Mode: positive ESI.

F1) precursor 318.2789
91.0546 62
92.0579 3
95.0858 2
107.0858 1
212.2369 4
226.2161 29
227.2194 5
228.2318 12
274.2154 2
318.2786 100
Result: C21H36NO+; most likely C21H36NO as [M]+. No structure assigned. Retention time: 4.2 min.
Possible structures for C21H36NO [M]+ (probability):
- CC(=O)CCCCCCCCCC[N+](C)(C)Cc1ccccc1 (in silico), p=20%
- benzyl-dodecanoyl-dimethylazanium, CCCCCCCCCCCC(=O)[N+](C)(C)Cc1ccccc1, p=3%
- other, p=77%
Peak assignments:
- 91.0546 = C7H7+
- 212.2369 = C14H30N+
- 226.2161 = C14H28NO+ (C7H8 lost)
- 228.2318 = C14H30NO+ (C7H6 lost)
- 318.2786 = precursor

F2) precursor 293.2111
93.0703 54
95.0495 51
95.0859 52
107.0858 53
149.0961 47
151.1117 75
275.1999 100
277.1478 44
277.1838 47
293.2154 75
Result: Not annotated. Retention time: 4.2 min.

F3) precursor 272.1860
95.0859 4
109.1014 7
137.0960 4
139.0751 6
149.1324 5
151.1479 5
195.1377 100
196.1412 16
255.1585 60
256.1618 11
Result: C14H26NO4+; most likely C14H22O4 as [M+NH4]+. No structure assigned. Retention time: 4.2 min.
Possible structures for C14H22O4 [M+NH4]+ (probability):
- CCC1(C(C)C)OC(=O)C(=C(C)OC(C)=O)C1C, p=17%
- CC(C)(C)CC(C)(C)C1=CC(=O)OC1CC(=O)O, p=6%
- CCC1(CC)OC(=O)C(=C(C)OC(C)=O)C1(C)C, p=5%
- other, p=72%
Peak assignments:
- 109.1014 = C8H13+
- 139.0751 = C8H11O2+
- 149.1324 = C11H17+
- 151.1479 = C11H19+
- 195.1377 = C12H19O2+ (C2H7NO2 lost)
- 255.1585 = C14H23O4+ (NH3 lost)

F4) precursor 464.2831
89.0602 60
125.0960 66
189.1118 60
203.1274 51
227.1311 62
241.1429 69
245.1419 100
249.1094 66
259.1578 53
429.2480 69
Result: Composition C22H42NO9+; not identified further. Class: Glycerolipids. Retention time: 4.2 min.
Peak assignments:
- 89.0602 = C4H9O2+
- 125.0960 = C8H13O+
- 189.1118 = C9H17O4+
- 203.1274 = C10H19O4+
- 227.1311 = C15H17NO+•
- 241.1429 = C13H21O4+
- 245.1419 = C15H19NO2+•
- 429.2480 = C22H37O8+ (H2O + NH3 lost)

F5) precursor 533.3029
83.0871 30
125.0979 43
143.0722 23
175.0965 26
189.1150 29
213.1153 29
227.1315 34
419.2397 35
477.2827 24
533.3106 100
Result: Unassigned. Retention time: 4.3 min.

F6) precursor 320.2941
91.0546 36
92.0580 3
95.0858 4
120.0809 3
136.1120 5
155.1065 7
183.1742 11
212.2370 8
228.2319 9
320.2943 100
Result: Composition C21H38NO+; not identified further. Class: Benzene and substituted derivatives. Retention time: 4.3 min.
Peak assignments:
- 91.0546 = C7H7+
- 95.0858 = C7H11+
- 120.0809 = C8H10N+
- 136.1120 = C9H14N+
- 183.1742 = C12H23O+
- 212.2370 = C14H30N+
- 228.2319 = C14H30NO+ (C7H8 lost)
- 320.2943 = precursor

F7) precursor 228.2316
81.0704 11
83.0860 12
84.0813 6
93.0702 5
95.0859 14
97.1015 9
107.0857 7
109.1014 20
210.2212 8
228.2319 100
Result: Composition C14H30NO+; not identified further. Possibly formed in the source. Retention time: 4.3 min.
Peak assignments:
- 81.0704 = C6H9+
- 83.0860 = C6H11+
- 84.0813 = C5H10N+
- 93.0702 = C7H9+
- 95.0859 = C7H11+
- 97.1015 = C7H13+
- 107.0857 = C8H11+
- 109.1014 = C8H13+
- 210.2212 = C14H28N+ (H2O lost)
- 228.2319 = precursor

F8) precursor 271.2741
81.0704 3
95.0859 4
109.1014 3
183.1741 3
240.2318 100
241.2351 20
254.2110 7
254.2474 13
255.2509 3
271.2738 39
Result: C16H35N2O+; most likely C16H34N2O as [M+H]+. No structure assigned. Retention time: 4.4 min.
Possible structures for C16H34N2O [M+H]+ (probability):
- N-[3-(methylamino)propyl]dodecanamide, CCCCCCCCCCCC(=O)NCCCNC, p=25%
- other, p=75%
Peak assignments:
- 240.2318 = C15H30NO+ (CH5N lost)
- 254.2474 = C16H32NO+ (NH3 lost)
- 271.2738 = precursor

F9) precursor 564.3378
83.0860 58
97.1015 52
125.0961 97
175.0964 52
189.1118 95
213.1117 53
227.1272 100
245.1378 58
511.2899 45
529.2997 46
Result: Composition C27H50NO11+; not identified further. Retention time: 4.5 min.
Peak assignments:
- 83.0860 = C6H11+
- 97.1015 = C7H13+
- 125.0961 = C8H13O+
- 175.0964 = C8H15O4+
- 189.1118 = C9H17O4+
- 213.1117 = C11H17O4+
- 227.1272 = C12H19O4+
- 245.1378 = C12H21O5+
- 511.2899 = C27H43O9+ (2 H2O + NH3 lost)
- 529.2997 = C27H45O10+ (H2O + NH3 lost)

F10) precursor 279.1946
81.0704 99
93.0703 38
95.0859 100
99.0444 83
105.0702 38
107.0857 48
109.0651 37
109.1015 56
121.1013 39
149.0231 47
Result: No annotation. Retention time: 4.5 min.

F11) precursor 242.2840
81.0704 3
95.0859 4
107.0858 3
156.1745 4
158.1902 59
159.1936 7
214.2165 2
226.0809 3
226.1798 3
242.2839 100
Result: Composition C16H36N+; not identified further. Class: Organonitrogen compounds. Retention time: 4.5 min.
Peak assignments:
- 156.1745 = C10H22N+ (C6H14 lost)
- 158.1902 = C10H24N+ (C6H12 lost)
- 242.2839 = precursor

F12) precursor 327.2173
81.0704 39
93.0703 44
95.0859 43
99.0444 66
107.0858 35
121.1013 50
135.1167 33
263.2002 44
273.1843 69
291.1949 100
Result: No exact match. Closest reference: FA 18:2;O3 ([M+H-H2O]+ 311.2217), shifted by +15.9949 (+O). (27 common, 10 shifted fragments) That gives C18H31O5+. The formula is firmer than the structure. Retention time: 4.5 min.
Peak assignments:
- 81.0704 = C6H9+
- 93.0703 = C7H9+
- 95.0859 = C7H11+
- 99.0444 = C5H7O2+
- 107.0858 = C8H11+
- 121.1013 = C9H13+
- 135.1167 = C10H15+
- 273.1843 = C18H25O2+ (3 H2O lost)
- 291.1949 = C18H27O3+ (2 H2O lost)

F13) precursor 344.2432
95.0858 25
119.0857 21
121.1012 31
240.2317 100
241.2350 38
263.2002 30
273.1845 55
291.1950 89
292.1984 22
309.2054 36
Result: Composition C18H34NO5+; not identified further. Retention time: 4.5 min.
Peak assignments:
- 95.0858 = C7H11+
- 119.0857 = C9H11+
- 121.1012 = C9H13+
- 240.2317 = C15H30NO+
- 263.2002 = C17H27O2+ (CH7NO3 lost)
- 273.1845 = C18H25O2+ (H9NO3 lost)
- 291.1950 = C18H27O3+ (2 H2O + NH3 lost)
- 309.2054 = C18H29O4+ (H2O + NH3 lost)

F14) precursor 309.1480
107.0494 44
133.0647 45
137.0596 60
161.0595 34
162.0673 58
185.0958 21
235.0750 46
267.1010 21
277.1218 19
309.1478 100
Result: Composition C20H21O3+; not identified further. Retention time: 4.5 min.
Peak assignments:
- 107.0494 = C7H7O+
- 133.0647 = C9H9O+
- 137.0596 = C8H9O2+
- 161.0595 = C10H9O2+
- 162.0673 = C10H10O2+•
- 185.0958 = C13H13O+
- 235.0750 = C16H11O2+ (C4H10O lost)
- 267.1010 = C17H15O3+ (C3H6 lost)
- 277.1218 = C19H17O2+ (CH4O lost)
- 309.1478 = precursor

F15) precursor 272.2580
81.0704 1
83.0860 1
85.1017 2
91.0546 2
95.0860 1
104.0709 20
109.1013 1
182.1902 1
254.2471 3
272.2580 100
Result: Composition C16H34NO2+; not identified further. Retention time: 4.6 min.
Peak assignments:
- 81.0704 = C6H9+
- 83.0860 = C6H11+
- 85.1017 = C6H13+
- 91.0546 = C7H7+
- 95.0860 = C7H11+
- 104.0709 = C4H10NO2+
- 109.1013 = C8H13+
- 182.1902 = C12H24N+ (C4H10O2 lost)
- 254.2471 = C16H32NO+ (H2O lost)
- 272.2580 = precursor

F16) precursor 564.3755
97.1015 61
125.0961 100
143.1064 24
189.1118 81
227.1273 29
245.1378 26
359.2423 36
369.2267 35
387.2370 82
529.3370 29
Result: C28H54NO10+; most likely C28H50O10 as [M+NH4]+. No structure assigned. Retention time: 4.7 min.
Peak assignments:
- 97.1015 = C7H13+
- 125.0961 = C8H13O+
- 143.1064 = C8H15O2+
- 189.1118 = C9H17O4+
- 227.1273 = C12H19O4+
- 245.1378 = C12H21O5+
- 359.2423 = C19H35O6+
- 387.2370 = C20H35O7+
- 529.3370 = C28H49O9+ (H2O + NH3 lost)

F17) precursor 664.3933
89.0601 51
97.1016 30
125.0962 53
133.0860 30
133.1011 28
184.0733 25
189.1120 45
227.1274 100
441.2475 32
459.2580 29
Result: C32H58NO13+; most likely C32H54O13 as [M+NH4]+. No structure assigned. Retention time: 4.7 min.
Peak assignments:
- 89.0601 = C4H9O2+
- 97.1016 = C7H13+
- 125.0962 = C8H13O+
- 184.0733 = C9H12O4+•
- 189.1120 = C9H17O4+
- 227.1274 = C12H19O4+
- 441.2475 = C23H37O8+
- 459.2580 = C23H39O9+

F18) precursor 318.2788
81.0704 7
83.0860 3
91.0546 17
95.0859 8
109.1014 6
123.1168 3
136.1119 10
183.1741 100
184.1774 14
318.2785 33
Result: Composition C21H36NO+; not identified further. Retention time: 4.8 min.
Peak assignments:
- 81.0704 = C6H9+
- 91.0546 = C7H7+
- 95.0859 = C7H11+
- 109.1014 = C8H13+
- 136.1119 = C9H14N+
- 183.1741 = C12H23O+
- 318.2785 = precursor

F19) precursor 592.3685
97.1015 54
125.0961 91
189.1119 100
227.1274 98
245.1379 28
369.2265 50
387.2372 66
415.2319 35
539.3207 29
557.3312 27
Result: C29H54NO11+; most likely C29H50O11 as [M+NH4]+. No structure assigned. Retention time: 4.8 min.
Peak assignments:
- 97.1015 = C7H13+
- 125.0961 = C8H13O+
- 189.1119 = C9H17O4+
- 227.1274 = C12H19O4+
- 245.1379 = C12H21O5+
- 369.2265 = C20H33O6+
- 387.2372 = C20H35O7+
- 415.2319 = C21H35O8+
- 539.3207 = C29H47O9+ (2 H2O + NH3 lost)
- 557.3312 = C29H49O10+ (H2O + NH3 lost)

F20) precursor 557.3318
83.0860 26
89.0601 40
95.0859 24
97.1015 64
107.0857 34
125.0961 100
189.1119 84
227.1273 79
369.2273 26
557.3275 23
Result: Composition C29H49O10+; not identified further. This ion alone may not settle the call. May be an in-source fragment of F19. Retention time: 4.8 min.
Peak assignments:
- 83.0860 = C6H11+
- 89.0601 = C4H9O2+
- 95.0859 = C7H11+
- 97.1015 = C7H13+
- 107.0857 = C8H11+
- 125.0961 = C8H13O+
- 189.1119 = C9H17O4+
- 227.1273 = C12H19O4+
- 369.2273 = C20H33O6+
- 557.3275 = precursor

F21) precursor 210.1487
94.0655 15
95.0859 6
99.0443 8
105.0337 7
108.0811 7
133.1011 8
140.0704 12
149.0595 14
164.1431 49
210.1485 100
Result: C12H20NO2+; most likely C12H19NO2 as [M+H]+. No structure assigned. Retention time: 4.9 min.
Peak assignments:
- 94.0655 = C6H8N+
- 95.0859 = C7H11+
- 99.0443 = C5H7O2+
- 105.0337 = C7H5O+
- 108.0811 = C7H10N+
- 140.0704 = C7H10NO2+ (C5H10 lost)
- 164.1431 = C11H18N+ (CH2O2 lost)
- 210.1485 = precursor

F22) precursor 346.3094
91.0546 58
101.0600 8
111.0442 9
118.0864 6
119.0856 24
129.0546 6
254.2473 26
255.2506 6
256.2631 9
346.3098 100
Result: Composition C23H40NO+; not identified further. Retention time: 4.9 min.
Peak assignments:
- 91.0546 = C7H7+
- 119.0856 = C9H11+
- 254.2473 = C16H32NO+ (C7H8 lost)
- 256.2631 = C16H34NO+ (C7H6 lost)
- 346.3098 = precursor

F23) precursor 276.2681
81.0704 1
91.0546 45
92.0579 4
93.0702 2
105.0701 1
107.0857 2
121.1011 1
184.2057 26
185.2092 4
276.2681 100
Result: Composition C19H34N+; not identified further. Class: Benzene and substituted derivatives. Retention time: 4.9 min.
Peak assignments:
- 91.0546 = C7H7+
- 184.2057 = C12H26N+ (C7H8 lost)
- 276.2681 = precursor

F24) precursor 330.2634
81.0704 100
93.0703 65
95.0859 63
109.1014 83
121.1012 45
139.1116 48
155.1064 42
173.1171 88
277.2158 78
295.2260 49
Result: C18H36NO4+; most likely C18H32O4 as [M+NH4]+. No structure assigned. Retention time: 4.9 min.
Peak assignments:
- 81.0704 = C6H9+
- 93.0703 = C7H9+
- 95.0859 = C7H11+
- 109.1014 = C8H13+
- 121.1012 = C9H13+
- 139.1116 = C9H15O+
- 155.1064 = C9H15O2+
- 173.1171 = C9H17O3+
- 277.2158 = C18H29O2+ (2 H2O + NH3 lost)
- 295.2260 = C18H31O3+ (H2O + NH3 lost)

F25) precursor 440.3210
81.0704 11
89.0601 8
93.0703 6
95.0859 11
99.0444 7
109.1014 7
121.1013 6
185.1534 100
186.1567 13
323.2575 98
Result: C21H46NO8+; most likely C21H42O8 as [M+NH4]+. No structure assigned. Retention time: 4.9 min.
Possible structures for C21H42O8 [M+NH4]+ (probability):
- CCCCCCCCC(=O)OCCOCCOCCOCCOCCOCCO, p=51%
- other, p=49%
Peak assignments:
- 81.0704 = C6H9+
- 89.0601 = C4H9O2+
- 93.0703 = C7H9+
- 95.0859 = C7H11+
- 99.0444 = C5H7O2+
- 109.1014 = C8H13+
- 121.1013 = C9H13+
- 185.1534 = C11H21O2+
- 323.2575 = C20H35O3+

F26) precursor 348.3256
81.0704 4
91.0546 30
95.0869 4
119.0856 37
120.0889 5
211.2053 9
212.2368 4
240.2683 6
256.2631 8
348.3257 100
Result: Composition C23H42NO+; not identified further. Retention time: 4.9 min.
Possible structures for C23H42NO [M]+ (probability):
- CCCCCCCCCCCC(O)CC[N+](C)(C)Cc1ccccc1 (in silico), p=7%
- CCCCCCCCCCCCC(O)C[N+](C)(C)Cc1ccccc1 (in silico), p=3%
- other, p=90%
Peak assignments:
- 81.0704 = C6H9+
- 91.0546 = C7H7+
- 119.0856 = C9H11+
- 211.2053 = C14H27O+
- 212.2368 = C14H30N+
- 240.2683 = C16H34N+
- 256.2631 = C16H34NO+ (C7H8 lost)
- 348.3257 = precursor

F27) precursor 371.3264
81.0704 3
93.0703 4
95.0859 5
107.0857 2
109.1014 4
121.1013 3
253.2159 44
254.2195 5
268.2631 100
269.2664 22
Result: Composition C21H43N2O3+; not identified further. Retention time: 5.0 min.
Peak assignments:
- 93.0703 = C7H9+
- 95.0859 = C7H11+
- 253.2159 = C16H29O2+
- 268.2631 = C17H34NO+

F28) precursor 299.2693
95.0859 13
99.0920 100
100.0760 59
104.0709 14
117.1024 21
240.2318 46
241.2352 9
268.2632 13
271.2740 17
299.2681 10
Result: C17H35N2O2+; most likely C17H34N2O2 as [M+H]+. No structure assigned. Retention time: 5.0 min.
Possible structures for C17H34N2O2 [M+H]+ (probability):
- CCCCCCCCCCCC(=O)NCCCN(C)C=O (in silico), p=8%
- CCCCCCCCCCCC(=O)NCCCCNC=O (in silico), p=3%
- other, p=89%
Peak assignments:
- 95.0859 = C7H11+
- 99.0920 = C5H11N2+
- 100.0760 = C5H10NO+
- 104.0709 = C4H10NO2+
- 117.1024 = C5H13N2O+
- 240.2318 = C15H30NO+ (C2H5NO lost)
- 271.2740 = C16H35N2O+ (CO lost)
- 299.2681 = precursor

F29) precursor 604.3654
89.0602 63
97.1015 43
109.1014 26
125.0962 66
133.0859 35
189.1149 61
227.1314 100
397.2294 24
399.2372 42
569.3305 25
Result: Composition C30H54NO11+; not identified further. Retention time: 5.0 min.
Peak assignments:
- 89.0602 = C4H9O2+
- 97.1015 = C7H13+
- 109.1014 = C8H13+
- 125.0962 = C8H13O+
- 189.1149 = C12H15NO+•
- 227.1314 = C15H17NO+•
- 399.2372 = C21H35O7+
- 569.3305 = C30H49O10+ (H2O + NH3 lost)

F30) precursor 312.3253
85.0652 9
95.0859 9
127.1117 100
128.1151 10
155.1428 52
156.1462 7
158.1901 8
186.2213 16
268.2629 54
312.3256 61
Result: Composition C20H42NO+; not identified further. Retention time: 5.1 min.
Peak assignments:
- 85.0652 = C5H9O+
- 95.0859 = C7H11+
- 127.1117 = C8H15O+
- 155.1428 = C10H19O+
- 158.1901 = C10H24N+
- 186.2213 = C12H28N+
- 268.2629 = C17H34NO+ (C3H8 lost)
- 312.3256 = precursor

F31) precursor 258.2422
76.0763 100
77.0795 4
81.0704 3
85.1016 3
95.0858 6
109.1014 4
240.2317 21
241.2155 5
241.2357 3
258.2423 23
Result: Level 2: Lauric isopropanolamide | C15H31NO2 | [M+H]+ | CCCCCCCCCCCC(=O)NCC(C)O Chain, branch and double-bond positions are not determined. Class: Lipids and lipid-like molecules / Fatty Acyls. Retention time: 5.1 min.
Peak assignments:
- 76.0763 = C3H10NO+
- 81.0704 = C6H9+
- 85.1016 = C6H13+
- 95.0858 = C7H11+
- 109.1014 = C8H13+
- 240.2317 = C15H30NO+ (H2O lost)
- 241.2155 = C15H29O2+ (NH3 lost)
- 258.2423 = precursor

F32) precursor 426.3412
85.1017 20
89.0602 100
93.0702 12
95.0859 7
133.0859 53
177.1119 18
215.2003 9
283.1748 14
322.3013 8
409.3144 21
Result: C21H48NO7+; most likely C21H44O7 as [M+NH4]+. No structure assigned. Class: Organooxygen compounds. Retention time: 5.1 min.
Possible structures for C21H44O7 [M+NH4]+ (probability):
- CCCCCCCCCOCCOCCOCCOCCOCCOCCO, p=49%
- other, p=51%
Peak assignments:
- 85.1017 = C6H13+
- 89.0602 = C4H9O2+
- 93.0702 = C7H9+
- 95.0859 = C7H11+
- 177.1119 = C8H17O4+
- 215.2003 = C13H27O2+
- 283.1748 = C12H27O7+
- 409.3144 = C21H45O7+ (NH3 lost)

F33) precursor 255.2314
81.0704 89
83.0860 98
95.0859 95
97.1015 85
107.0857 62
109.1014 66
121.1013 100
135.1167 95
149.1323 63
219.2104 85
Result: Composition C16H31O2+; not identified further. Class: Fatty Acyls. Retention time: 5.2 min.
Peak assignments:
- 81.0704 = C6H9+
- 83.0860 = C6H11+
- 95.0859 = C7H11+
- 97.1015 = C7H13+
- 107.0857 = C8H11+
- 109.1014 = C8H13+
- 121.1013 = C9H13+
- 135.1167 = C10H15+
- 219.2104 = C16H27+ (2 H2O lost)

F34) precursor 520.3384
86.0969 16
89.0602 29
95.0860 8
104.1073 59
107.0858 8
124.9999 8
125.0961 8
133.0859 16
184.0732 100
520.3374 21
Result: [M+H]+ of LPC 18:2, C26H50NO7P (rule-based lipid annotation). Retention time: 5.2 min.
Peak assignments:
- 86.0969 = C5H12N+
- 95.0860 = C7H11+
- 104.1073 = C5H14NO+
- 107.0858 = C8H11+
- 124.9999 = C2H6O4P+
- 125.0961 = C8H13O+
- 184.0732 = C5H15NO4P+
- 520.3374 = precursor

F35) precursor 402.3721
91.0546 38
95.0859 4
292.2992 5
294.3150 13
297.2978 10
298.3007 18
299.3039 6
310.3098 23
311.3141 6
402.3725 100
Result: Composition C27H48NO+; not identified further. Retention time: 5.2 min.
Possible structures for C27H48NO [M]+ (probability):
- benzyl-[(12R)-12-hydroxyoctadec-9-enyl]-dimethylazanium, CCCCCCC(O)CC=CCCCCCCCC[N+](C)(C)Cc1ccccc1, p=10%
- other, p=90%
Peak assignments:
- 91.0546 = C7H7+
- 95.0859 = C7H11+
- 292.2992 = C20H38N+
- 294.3150 = C20H40N+
- 310.3098 = C20H40NO+ (C7H8 lost)
- 402.3725 = precursor

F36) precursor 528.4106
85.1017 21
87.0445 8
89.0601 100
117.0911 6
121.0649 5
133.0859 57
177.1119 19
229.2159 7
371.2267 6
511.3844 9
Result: C26H58NO9+; most likely C26H54O9 as [M+NH4]+. No structure assigned. Retention time: 5.2 min.
Possible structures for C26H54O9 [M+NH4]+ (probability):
- CCCCCCCCCCOCCOCCOCCOCCOCCOCCOCCOCCO, p=46%
- CC(C)CCCCCCCOCCOCCOCCOCCOCCOCCOCCOCCO, p=5%
- other, p=49%
Peak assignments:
- 85.1017 = C6H13+
- 87.0445 = C4H7O2+
- 89.0601 = C4H9O2+
- 117.0911 = C6H13O2+
- 121.0649 = C8H9O+
- 177.1119 = C8H17O4+
- 229.2159 = C14H29O2+
- 371.2267 = C16H35O9+
- 511.3844 = C26H55O9+ (NH3 lost)

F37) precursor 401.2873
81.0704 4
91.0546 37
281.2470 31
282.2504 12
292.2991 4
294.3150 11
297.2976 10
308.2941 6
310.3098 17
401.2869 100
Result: C20H42NaO6+; most likely C20H42O6 as [M+Na]+. No structure assigned. Class: Organooxygen compounds. This ion alone may not settle the call. Retention time: 5.3 min.
Peak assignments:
- 81.0704 = C6H9+
- 91.0546 = C7H7+
- 281.2470 = C18H33O2+
- 401.2869 = precursor

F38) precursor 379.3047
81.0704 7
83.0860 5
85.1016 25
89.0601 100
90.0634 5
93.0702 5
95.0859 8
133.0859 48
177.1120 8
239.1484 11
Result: Composition C20H43O6+; not identified further. Class: Organooxygen compounds. Retention time: 5.3 min.
Peak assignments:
- 81.0704 = C6H9+
- 83.0860 = C6H11+
- 85.1016 = C6H13+
- 89.0601 = C4H9O2+
- 93.0702 = C7H9+
- 95.0859 = C7H11+
- 177.1120 = C8H17O4+
- 239.1484 = C10H23O6+

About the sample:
Source given for the study: environmental samples
Mass spectrometer: Q Exactive
Study design: Samples were analyzed by untargeted data-dependent MS/MS to profile the chemicals of the indoor habitat. The runs include blanks and a QC, and no treatment comparison is designed.
Material: surface swab
Extract: 50% ethanol swab
Setting: roommates apartment
Data set: MS Human Habitat Group 4
